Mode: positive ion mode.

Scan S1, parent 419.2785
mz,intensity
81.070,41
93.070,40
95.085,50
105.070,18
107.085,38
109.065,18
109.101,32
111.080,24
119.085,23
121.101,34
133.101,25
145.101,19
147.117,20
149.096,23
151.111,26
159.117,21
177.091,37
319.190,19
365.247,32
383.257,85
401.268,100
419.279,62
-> Likely formula C25H38O5 ([M+H]+, ion C25H39O5+). Confidence 0.87. RT 3.6 min.
Fragment ions: 81.070 C6H9+; 93.070 C7H9+; 95.085 C7H11+; 105.070 C8H9+; 107.085 C8H11+; 109.065 C7H9O+; 109.101 C8H13+; 111.080 C7H11O+; 119.085 C9H11+; 133.101 C10H13+; 145.101 C11H13+; 147.117 C11H15+; 149.096 C10H13O+; 151.111 C10H15O+; 159.117 C12H15+; 177.091 C11H13O2+; 319.190 C19H27O4+; 365.247 C25H33O2+ loss of 3 H2O; 383.257 C25H35O3+ loss of 2 H2O; 401.268 C25H37O4+ loss of H2O; 419.279 C25H39O5+ (precursor)

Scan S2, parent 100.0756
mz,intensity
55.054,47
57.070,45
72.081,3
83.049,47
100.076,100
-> The ion is C5H10NO+. Confidence 1.00. RT 3.5 min.
Fragment ions: 55.054 C4H7+ loss of CH3NO; 57.070 C4H9+ loss of HNCO; 72.081 C4H10N+ loss of CO; 83.049 C5H7O+ loss of NH3; 100.076 C5H10NO+ (precursor)

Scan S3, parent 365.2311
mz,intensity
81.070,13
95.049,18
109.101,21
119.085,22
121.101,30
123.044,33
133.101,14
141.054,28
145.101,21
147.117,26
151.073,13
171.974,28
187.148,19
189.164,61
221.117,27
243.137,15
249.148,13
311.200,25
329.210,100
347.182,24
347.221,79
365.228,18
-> The ion is C21H33O5+. Confidence 1.00. RT 3.5 min.
Fragment ions: 81.070 C6H9+; 95.049 C6H7O+; 109.101 C8H13+; 119.085 C9H11+; 123.044 C7H7O2+; 133.101 C10H13+; 141.054 C7H9O3+; 145.101 C11H13+; 147.117 C11H15+; 187.148 C14H19+; 189.164 C14H21+; 221.117 C13H17O3+; 249.148 C15H21O3+; 311.200 C21H27O2+ loss of 3 H2O; 329.210 C21H29O3+ loss of 2 H2O; 347.221 C21H31O4+ loss of H2O; 365.228 C21H33O5+ (precursor)

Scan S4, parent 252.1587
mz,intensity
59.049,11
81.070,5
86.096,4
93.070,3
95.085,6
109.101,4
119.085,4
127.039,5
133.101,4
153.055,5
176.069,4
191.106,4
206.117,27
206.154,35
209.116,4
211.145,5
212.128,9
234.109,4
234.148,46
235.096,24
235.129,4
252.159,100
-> The ion is C14H22NO3+. Confidence 1.00. RT 3.3 min.
Fragment ions: 59.049 C3H7O+; 81.070 C6H9+; 86.096 C5H12N+; 93.070 C7H9+; 95.085 C7H11+; 109.101 C8H13+; 119.085 C9H11+; 127.039 C6H7O3+; 133.101 C10H13+; 153.055 C8H9O3+ loss of C6H13N; 191.106 C12H15O2+ loss of C2H7NO; 206.117 C12H16NO2+ loss of C2H6O; 206.154 C13H20NO+ loss of CH2O2; 209.116 C12H17O3+ loss of C2H5N; 212.128 C11H18NO3+ loss of C3H4; 234.148 C14H20NO2+ loss of H2O; 252.159 C14H22NO3+ (precursor)

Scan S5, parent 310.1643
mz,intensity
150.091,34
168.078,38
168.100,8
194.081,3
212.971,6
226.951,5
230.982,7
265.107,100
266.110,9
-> The ion is C16H24NO5+. Confidence 0.95. RT 3.5 min.
Fragment ions: 150.091 C9H12NO+; 168.078 C9H12O3+•; 265.107 C14H17O5+ loss of C2H7N

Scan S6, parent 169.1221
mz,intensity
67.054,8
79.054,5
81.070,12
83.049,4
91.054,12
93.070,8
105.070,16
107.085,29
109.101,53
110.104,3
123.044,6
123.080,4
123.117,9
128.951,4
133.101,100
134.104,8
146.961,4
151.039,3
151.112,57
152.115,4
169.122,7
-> The ion is C10H17O2+. Class: Lactones. Confidence 1.00. RT 3.6 min.
Fragment ions: 67.054 C5H7+; 79.054 C6H7+ loss of C4H10O2; 81.070 C6H9+ loss of C4H8O2; 91.054 C7H7+ loss of C3H10O2; 93.070 C7H9+ loss of C3H8O2; 105.070 C8H9+ loss of C2H8O2; 107.085 C8H11+ loss of C2H6O2; 109.101 C8H13+ loss of C2H4O2; 123.117 C9H15+ loss of CH2O2; 133.101 C10H13+ loss of 2 H2O; 151.112 C10H15O+ loss of H2O; 169.122 C10H17O2+ (precursor)

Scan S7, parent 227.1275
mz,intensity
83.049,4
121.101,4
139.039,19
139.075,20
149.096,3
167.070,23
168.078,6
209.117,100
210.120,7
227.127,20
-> Likely formula C12H18O4 ([M+H]+, ion C12H19O4+). Class: Pyrans. Confidence 1.00. RT 3.6 min.
Ranked candidates for C12H18O4 [M+H]+: 0.31 Scopupyrone, COc1cc(C(C)CC(C)O)oc(=O)c1C; 0.69 none of these
Fragment ions: 83.049 C5H7O+; 139.039 C7H7O3+ loss of C5H12O; 139.075 C8H11O2+ loss of C4H8O2; 167.070 C9H11O3+ loss of C3H8O; 209.117 C12H17O3+ loss of H2O; 227.127 C12H19O4+ (precursor)

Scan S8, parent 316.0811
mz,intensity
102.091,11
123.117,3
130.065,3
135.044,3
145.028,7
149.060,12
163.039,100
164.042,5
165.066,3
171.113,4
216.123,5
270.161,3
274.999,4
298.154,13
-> The ion is C16H14NO6+. Confidence 0.99. RT 3.6 min.
Fragment ions: 145.028 C9H5O2+; 149.060 C9H9O2+; 163.039 C9H7O3+

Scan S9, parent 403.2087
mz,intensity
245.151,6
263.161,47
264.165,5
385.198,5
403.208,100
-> Likely formula C21H32O6 ([M+Na]+, ion C21H32NaO6+). Confidence 0.97. RT 3.4 min.
Fragment ions: 245.151 C14H22NaO2+; 263.161 C14H24NaO3+; 385.198 C21H30NaO5+ loss of H2O; 403.208 C21H32NaO6+ (precursor)

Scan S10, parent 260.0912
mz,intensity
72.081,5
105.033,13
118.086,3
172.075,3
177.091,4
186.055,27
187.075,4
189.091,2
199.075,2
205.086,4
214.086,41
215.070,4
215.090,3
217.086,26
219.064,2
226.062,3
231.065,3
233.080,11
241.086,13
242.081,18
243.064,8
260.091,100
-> Likely formula C14H13NO4 ([M+H]+, ion C14H14NO4+). Confidence 0.81. RT 3.6 min.
Fragment ions: 105.033 C7H5O+; 172.075 C11H10NO+ loss of C3H4O3; 177.091 C11H13O2+ loss of C3HNO2; 186.055 C11H8NO2+ loss of C3H6O2; 187.075 C12H11O2+ loss of C2H3NO2; 189.091 C12H13O2+ loss of C2HNO2; 199.075 C13H11O2+ loss of CH3NO2; 205.086 C12H13O3+ loss of C2HNO; 214.086 C13H12NO2+ loss of CH2O2; 215.070 C13H11O3+ loss of CH3NO; 217.086 C13H13O3+ loss of HNCO; 219.064 C12H11O4+ loss of C2H3N; 231.065 C13H11O4+ loss of CH3N; 233.080 C13H13O4+ loss of HCN; 242.081 C14H12NO3+ loss of H2O; 243.064 C14H11O4+ loss of NH3; 260.091 C14H14NO4+ (precursor)

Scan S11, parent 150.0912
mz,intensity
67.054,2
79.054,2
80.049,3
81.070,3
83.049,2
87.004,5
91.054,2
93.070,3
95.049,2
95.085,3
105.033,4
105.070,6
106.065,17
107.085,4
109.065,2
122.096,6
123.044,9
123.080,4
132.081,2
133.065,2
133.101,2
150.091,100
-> The ion is C9H12NO+. Confidence 0.99. RT 3.4 min.
Fragment ions: 67.054 C5H7+ loss of C4H5NO; 79.054 C6H7+ loss of C3H5NO; 80.049 C5H6N+ loss of C4H6O; 81.070 C6H9+ loss of C3H3NO; 83.049 C5H7O+ loss of C4H5N; 91.054 C7H7+ loss of C2H5NO; 93.070 C7H9+ loss of C2H3NO; 95.049 C6H7O+ loss of C3H5N; 95.085 C7H11+ loss of C2HNO; 105.033 C7H5O+ loss of C2H7N; 105.070 C8H9+ loss of CH3NO; 106.065 C7H8N+ loss of C2H4O; 107.085 C8H11+ loss of HNCO; 109.065 C7H9O+ loss of C2H3N; 122.096 C8H12N+ loss of CO; 123.080 C8H11O+ loss of HCN; 132.081 C9H10N+ loss of H2O; 133.065 C9H9O+ loss of NH3; 150.091 C9H12NO+ (precursor)

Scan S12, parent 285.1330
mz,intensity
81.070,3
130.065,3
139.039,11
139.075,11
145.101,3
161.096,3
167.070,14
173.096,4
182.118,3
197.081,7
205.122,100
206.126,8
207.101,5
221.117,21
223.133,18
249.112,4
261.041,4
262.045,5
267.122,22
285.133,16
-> Likely formula C14H20O6 ([M+H]+, ion C14H21O6+). Confidence 0.98. RT 3.5 min.
Ranked candidates for C14H20O6 [M+H]+: 0.43 COc1cc(C(C)CC(C)(O)CC(=O)O)oc(=O)c1C; 0.57 none of these
Fragment ions: 139.039 C7H7O3+; 139.075 C8H11O2+; 167.070 C9H11O3+; 173.096 C12H13O+; 197.081 C10H13O4+ loss of C4H8O2; 205.122 C13H17O2+ loss of CH4O4; 207.101 C12H15O3+ loss of C2H6O3; 221.117 C13H17O3+ loss of CH2O2 + H2O; 223.133 C13H19O3+ loss of CH2O3; 249.112 C14H17O4+ loss of 2 H2O; 267.122 C14H19O5+ loss of H2O; 285.133 C14H21O6+ (precursor)

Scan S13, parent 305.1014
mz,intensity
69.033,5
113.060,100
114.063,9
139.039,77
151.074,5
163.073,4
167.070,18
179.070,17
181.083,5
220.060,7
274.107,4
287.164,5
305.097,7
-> Likely formula C16H16O6 ([M+H]+, ion C16H17O6+). Confidence 0.98. RT 3.4 min.
Fragment ions: 69.033 C4H5O+; 113.060 C6H9O2+; 139.039 C7H7O3+; 151.074 C9H11O2+; 167.070 C9H11O3+; 179.070 C10H11O3+

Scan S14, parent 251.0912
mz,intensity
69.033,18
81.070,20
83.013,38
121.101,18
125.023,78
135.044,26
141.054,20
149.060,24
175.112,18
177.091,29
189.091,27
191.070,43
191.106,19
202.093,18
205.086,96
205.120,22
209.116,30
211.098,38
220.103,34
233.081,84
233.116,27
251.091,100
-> Likely formula C13H14O5 ([M+H]+, ion C13H15O5+). Confidence 0.84. RT 3.7 min.
Ranked candidates for C13H14O5 [M+H]+: 0.20 Citrinin, CC1=C2C(=COC(C)C2C)C(=O)C(C(=O)O)=C1O; 0.07 CC(=CC(=O)O)C=C(C)c1cc(O)c(C)c(=O)o1 (in silico); 0.73 none of these
Fragment ions: 69.033 C4H5O+; 81.070 C6H9+; 83.013 C4H3O2+; 125.023 C6H5O3+; 135.044 C8H7O2+; 141.054 C7H9O3+; 149.060 C9H9O2+; 177.091 C11H13O2+ loss of C2H2O3; 189.091 C12H13O2+ loss of CH2O3; 191.070 C11H11O3+ loss of C2H4O2; 205.086 C12H13O3+ loss of CH2O2; 233.081 C13H13O4+ loss of H2O; 251.091 C13H15O5+ (precursor)

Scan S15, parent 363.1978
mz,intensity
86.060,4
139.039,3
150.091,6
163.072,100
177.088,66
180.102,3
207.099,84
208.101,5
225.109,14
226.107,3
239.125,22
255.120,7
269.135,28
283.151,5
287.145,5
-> Likely formula C13H26N6O6 ([M+H]+, ion C13H27N6O6+). Class: Organonitrogen compounds. Confidence 0.93. RT 3.4 min.
Ranked candidates for C13H26N6O6 [M+H]+: 0.46 COCN(CO)c1nc(N(CO)COC)nc(N(COC)COC)n1; 0.23 COCN(COC)c1nc(N(CO)CO)nc(N(COC)COC)n1; 0.31 none of these
Fragment ions: 150.091 C9H12NO+; 163.072 C6H7N6+; 177.088 C7H9N6+; 269.135 C10H17N6O3+ loss of C3H10O3; 283.151 C11H19N6O3+ loss of C2H8O3

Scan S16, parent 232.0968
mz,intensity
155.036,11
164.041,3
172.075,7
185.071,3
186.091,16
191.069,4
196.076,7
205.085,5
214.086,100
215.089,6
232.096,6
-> Likely formula C13H13NO3 ([M+H]+, ion C13H14NO3+). Confidence 0.81. RT 3.5 min.
Fragment ions: 172.075 C11H10NO+ loss of C2H4O2; 186.091 C12H12NO+ loss of CH2O2; 196.076 C13H10NO+ loss of 2 H2O; 205.085 C12H13O3+ loss of HCN; 214.086 C13H12NO2+ loss of H2O; 232.096 C13H14NO3+ (precursor)

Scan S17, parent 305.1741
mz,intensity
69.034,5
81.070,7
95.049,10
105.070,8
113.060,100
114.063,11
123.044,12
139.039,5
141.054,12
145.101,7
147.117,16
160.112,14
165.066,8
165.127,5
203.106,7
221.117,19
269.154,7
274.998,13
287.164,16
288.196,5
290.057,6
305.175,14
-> The ion is C18H25O4+. Confidence 1.00. RT 3.7 min.
Fragment ions: 69.034 C4H5O+; 81.070 C6H9+; 95.049 C6H7O+; 105.070 C8H9+; 113.060 C6H9O2+; 123.044 C7H7O2+; 139.039 C7H7O3+; 141.054 C7H9O3+; 145.101 C11H13+; 147.117 C11H15+; 165.127 C11H17O+; 203.106 C13H15O2+; 221.117 C13H17O3+ loss of C5H8O; 269.154 C18H21O2+ loss of 2 H2O; 287.164 C18H23O3+ loss of H2O; 305.175 C18H25O4+ (precursor)

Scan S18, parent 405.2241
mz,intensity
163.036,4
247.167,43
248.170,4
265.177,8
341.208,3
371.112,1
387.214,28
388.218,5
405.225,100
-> Likely formula C21H34O6 ([M+Na]+, ion C21H34NaO6+). Class: Prenol lipids. Confidence 0.94. RT 3.5 min.
Fragment ions: 163.036 C7H8NaO3+; 247.167 C14H24NaO2+; 265.177 C14H26NaO3+; 341.208 C20H30NaO3+ loss of CH2O2 + H2O; 387.214 C21H32NaO5+ loss of H2O; 405.225 C21H34NaO6+ (precursor)

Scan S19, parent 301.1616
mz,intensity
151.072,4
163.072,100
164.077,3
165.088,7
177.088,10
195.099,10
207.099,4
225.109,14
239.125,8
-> Likely formula C11H20N6O4 ([M+H]+, ion C11H21N6O4+). Confidence 0.93. RT 3.3 min.
Ranked candidates: 0.18 COCNc1nc(N(CO)COC)nc(N(CO)COC)n1 as [M+H-H2O]+; 0.07 COCNc1nc(NC(C)=O)nc(N(COC)COC)n1 as [M+H]+; 0.06 COCN(CO)c1nc(NCO)nc(N(COC)COC)n1 as [M+H-H2O]+; 0.04 COCNc1nc(N(C)COC)nc(N(C=O)COC)n1 as [M+H]+; 0.65 none of these
Fragment ions: 163.072 C6H7N6+; 165.088 C6H9N6+; 195.099 C7H11N6O+; 225.109 C8H13N6O2+ loss of C3H8O2; 239.125 C9H15N6O2+ loss of C2H6O2

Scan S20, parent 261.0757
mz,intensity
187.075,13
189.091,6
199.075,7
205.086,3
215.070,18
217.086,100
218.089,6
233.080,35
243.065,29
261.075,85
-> Likely formula C14H12O5 ([M+H]+, ion C14H13O5+). Confidence 0.90. RT 3.5 min.
Ranked candidates: 0.19 1-deoxyrubralactone, COc1cc(O)c2c(=O)oc3c(c2c1)C(C)CC3=O as [M+H]+; 0.07 Alternarienonic acid, COc1cc(O)c(C(=O)O)c(C2=C(C)CC(O)C2=O)c1 as [M+H-H2O]+; 0.74 none of these
Fragment ions: 187.075 C12H11O2+ loss of C2H2O3; 189.091 C12H13O2+ loss of C2O3; 199.075 C13H11O2+ loss of CH2O3; 215.070 C13H11O3+ loss of CH2O2; 217.086 C13H13O3+ loss of CO2; 233.080 C13H13O4+ loss of CO; 243.065 C14H11O4+ loss of H2O; 261.075 C14H13O5+ (precursor)

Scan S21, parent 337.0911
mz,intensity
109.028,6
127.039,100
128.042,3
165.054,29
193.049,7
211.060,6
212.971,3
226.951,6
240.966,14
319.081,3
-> Best ion formula, uncertain: C16H17O8+. Confidence 0.81. RT 3.6 min.
Fragment ions: 109.028 C6H5O2+; 127.039 C6H7O3+; 165.054 C9H9O3+; 193.049 C10H9O4+; 211.060 C10H11O5+

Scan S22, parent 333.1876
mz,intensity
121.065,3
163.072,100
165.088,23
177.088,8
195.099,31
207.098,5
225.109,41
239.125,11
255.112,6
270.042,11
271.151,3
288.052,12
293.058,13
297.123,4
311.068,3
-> Likely formula C12H24N6O5 ([M+H]+, ion C12H25N6O5+). Confidence 0.96. RT 3.3 min.
Ranked candidates for C12H24N6O5 [M+H]+: 0.47 COCN(COC)c1nc(NCO)nc(N(COC)COC)n1; 0.30 COCNc1nc(N(CO)COC)nc(N(COC)COC)n1; 0.23 none of these
Fragment ions: 163.072 C6H7N6+; 165.088 C6H9N6+; 177.088 C7H9N6+; 239.125 C9H15N6O2+ loss of C3H10O3

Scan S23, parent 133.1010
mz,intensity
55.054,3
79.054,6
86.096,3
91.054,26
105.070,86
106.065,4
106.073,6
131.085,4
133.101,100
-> The ion is C10H13+. Confidence 1.00. RT 3.6 min.
Fragment ions: 79.054 C6H7+ loss of C4H6; 91.054 C7H7+ loss of C3H6; 105.070 C8H9+ loss of C2H4; 133.101 C10H13+ (precursor)

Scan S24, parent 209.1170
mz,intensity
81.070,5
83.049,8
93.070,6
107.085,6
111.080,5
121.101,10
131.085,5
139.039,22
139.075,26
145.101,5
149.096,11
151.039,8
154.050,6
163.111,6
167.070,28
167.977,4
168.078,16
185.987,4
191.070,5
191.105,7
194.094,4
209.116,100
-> The ion is C12H17O3+. Class: Pyrans. Confidence 1.00. RT 3.6 min.
Fragment ions: 81.070 C6H9+; 83.049 C5H7O+; 93.070 C7H9+; 107.085 C8H11+; 111.080 C7H11O+ loss of C5H6O2; 131.085 C10H11+ loss of C2H6O3; 139.039 C7H7O3+ loss of C5H10; 139.075 C8H11O2+ loss of C4H6O; 145.101 C11H13+ loss of CH2O2 + H2O; 149.096 C10H13O+ loss of C2H4O2; 151.039 C8H7O3+ loss of C4H10; 163.111 C11H15O+ loss of CH2O2; 167.070 C9H11O3+ loss of C3H6; 168.078 C9H12O3+•; 194.094 C11H14O3+•; 209.116 C12H17O3+ (precursor)

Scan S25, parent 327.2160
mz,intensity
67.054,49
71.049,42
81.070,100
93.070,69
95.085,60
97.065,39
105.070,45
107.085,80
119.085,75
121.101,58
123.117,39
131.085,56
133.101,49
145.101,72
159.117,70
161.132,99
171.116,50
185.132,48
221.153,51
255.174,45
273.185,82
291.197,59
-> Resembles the [M+H-H2O]+ spectrum of FA 18:2;O3 (m/z 311.2217); the precursor differs by +O. That gives C18H31O5+. Treat the relationship as a lead only. RT 3.4 min.
Fragment ions: 67.054 C5H7+; 71.049 C4H7O+; 81.070 C6H9+; 93.070 C7H9+; 95.085 C7H11+; 97.065 C6H9O+; 105.070 C8H9+; 107.085 C8H11+; 119.085 C9H11+; 123.117 C9H15+; 131.085 C10H11+; 133.101 C10H13+; 145.101 C11H13+; 159.117 C12H15+; 161.132 C12H17+; 171.116 C13H15+; 255.174 C18H23O+ loss of H8O4; 273.185 C18H25O2+ loss of 3 H2O

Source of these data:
Species: Alternaria
Instrument: Q Exactive
Extract: ethyl acetate
Time: 3 weeks
Material: fungal culture extract
Method: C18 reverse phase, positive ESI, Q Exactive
Data set: Chemical and Genetic Fungal Diversity
